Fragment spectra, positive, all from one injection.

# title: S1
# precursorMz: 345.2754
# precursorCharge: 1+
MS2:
81.070		2
95.086		2
100.112		100 <C6H14N+>
107.086		2
118.123		8 <C6H16NO+>
154.086		3
186.149		2
200.165		4 <C11H22NO2+>
210.149		6
228.160		61 <C12H22NO3+>
291.196		3
327.160		3
327.265		62 <C18H35N2O3+>
345.275		17 <precursor>
//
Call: Likely formula C18H36N2O4 ([M+H]+, ion C18H37N2O4+). Likely class: Fatty Acyls. Confidence 0.97. Retention 387 s.
Chance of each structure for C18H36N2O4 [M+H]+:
- CCCCN(CCO)C(=O)CCCCC(=O)N(CCO)CCCC (in silico) (0.10)
- bis[2-(diethylamino)ethyl] hexanedioate, CCN(CC)CCOC(=O)CCCCC(=O)OCCN(CC)CC (0.04)
- none of these (0.86)

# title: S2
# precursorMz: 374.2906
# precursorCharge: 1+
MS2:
81.070		14 <C6H9+>
83.086		16 <C6H11+>
95.086		14 <C7H11+>
97.101		48 <C7H13+>
99.081		35 <C6H11O+>
107.086		17 <C8H11+>
125.096		48 <C8H13O+>
184.170		90 <C11H22NO+>
189.112		43 <C9H17O4+>
256.191		37 <C14H26NO3+>
277.217		12 <C18H29O2+>
338.270		20 <C20H36NO3+>
356.281		27 <C20H38NO4+>
374.291		100 <precursor>
//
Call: Likely formula C20H39NO5 ([M+H]+, ion C20H40NO5+). Confidence 0.85. Retention 385 s.

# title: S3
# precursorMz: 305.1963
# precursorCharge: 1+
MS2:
79.055		6 <C6H7+>
81.070		35 <C6H9+>
83.086		19 <C6H11+>
85.065		11 <C5H9O+>
88.076		5
99.081		88 <C6H11O+>
101.096		5 <C6H13O+>
106.086		10
117.091		11 <C6H13O2+>
155.107		29 <C9H15O2+>
171.102		100 <C9H15O3+>
205.159		4
287.186		58 <C15H27O5+>
287.242		6
//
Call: Likely formula C15H28O6 ([M+H]+, ion C15H29O6+). Confidence 0.85. Retention 385 s.

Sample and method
Source given for the study: environmental samples
Mass spectrometer: Q Exactive
Run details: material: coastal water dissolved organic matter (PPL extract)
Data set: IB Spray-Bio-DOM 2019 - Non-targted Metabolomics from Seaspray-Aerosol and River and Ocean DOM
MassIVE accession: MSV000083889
